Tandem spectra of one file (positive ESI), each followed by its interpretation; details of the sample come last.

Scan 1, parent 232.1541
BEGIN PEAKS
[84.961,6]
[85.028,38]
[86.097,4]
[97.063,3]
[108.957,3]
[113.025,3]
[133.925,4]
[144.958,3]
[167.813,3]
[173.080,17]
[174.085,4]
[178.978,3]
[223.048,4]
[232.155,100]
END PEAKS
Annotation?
The ion is C11H22NO4+. Retention time: 104 s.
Peaks:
- 85.028 C4H5O2+
- 86.097 C5H12N+
- 173.080 C8H13O4+ loss of C3H9N
- 232.155 C11H22NO4+ precursor

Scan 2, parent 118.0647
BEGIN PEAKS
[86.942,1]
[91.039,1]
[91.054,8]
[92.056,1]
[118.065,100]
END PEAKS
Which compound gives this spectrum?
The ion is C8H8N+. Possibly formed in the source. Retention time: 115 s.
Peaks:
- 91.054 C7H7+ loss of HCN
- 118.065 C8H8N+ precursor

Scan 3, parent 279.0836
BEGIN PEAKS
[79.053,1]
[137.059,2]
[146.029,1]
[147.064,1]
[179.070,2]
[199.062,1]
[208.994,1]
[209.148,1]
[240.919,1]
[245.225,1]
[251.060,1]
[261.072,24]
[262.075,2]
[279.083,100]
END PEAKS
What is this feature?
The ion is C12H16NaO6+. Retention time: 198 s.
Peaks:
- 79.053 C6H7+
- 137.059 C8H9O2+
- 179.070 C10H11O3+
- 261.072 C12H14NaO5+ loss of H2O
- 279.083 C12H16NaO6+ precursor

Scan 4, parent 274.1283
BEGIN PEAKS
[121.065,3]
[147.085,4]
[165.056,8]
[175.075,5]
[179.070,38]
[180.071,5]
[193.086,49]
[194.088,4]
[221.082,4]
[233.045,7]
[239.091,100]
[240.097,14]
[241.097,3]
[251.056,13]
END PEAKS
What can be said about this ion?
Ion C12H20NO6+, likely [M+NH4]+ of C12H16O6; structure open. Retention time: 199 s.
Structure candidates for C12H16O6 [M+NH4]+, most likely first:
- CCC(O)c1oc(CCC(=O)O)c(C(=O)O)c1C: 0.08
- Paralactonic acid D, CC1C=C(CCC(=O)O)C(=O)OC1CCC(=O)O: 0.03
- not listed: 0.89
Peaks:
- 175.075 C11H11O2+ loss of CH9NO4
- 179.070 C10H11O3+ loss of C2H9NO3
- 193.086 C11H13O3+ loss of CH7NO3
- 239.091 C12H15O5+ loss of H2O + NH3

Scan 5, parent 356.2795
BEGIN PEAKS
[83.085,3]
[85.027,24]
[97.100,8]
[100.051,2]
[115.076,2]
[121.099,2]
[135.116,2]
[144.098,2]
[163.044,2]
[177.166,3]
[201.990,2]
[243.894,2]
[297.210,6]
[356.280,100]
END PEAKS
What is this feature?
The ion is C20H38NO4+. Retention time: 388 s.
Peaks:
- 83.085 C6H11+
- 85.027 C4H5O2+
- 97.100 C7H13+
- 135.116 C10H15+
- 356.280 C20H38NO4+ precursor

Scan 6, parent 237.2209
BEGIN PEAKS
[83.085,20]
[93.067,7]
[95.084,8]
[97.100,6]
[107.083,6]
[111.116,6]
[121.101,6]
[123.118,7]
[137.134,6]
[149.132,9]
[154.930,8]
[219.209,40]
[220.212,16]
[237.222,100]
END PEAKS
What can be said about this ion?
The ion is C16H29O+. Retention time: 586 s.
Peaks:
- 83.085 C6H11+
- 97.100 C7H13+
- 111.116 C8H15+
- 121.101 C9H13+
- 149.132 C11H17+ loss of C5H12O
- 219.209 C16H27+ loss of H2O
- 237.222 C16H29O+ precursor

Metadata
Sample origin: Homo sapiens
Acquired on: maXis 4G
Preparation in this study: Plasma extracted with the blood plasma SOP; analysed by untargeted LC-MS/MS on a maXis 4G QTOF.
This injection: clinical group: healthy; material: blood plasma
Dataset: Nobel twin study blood plasma
MassIVE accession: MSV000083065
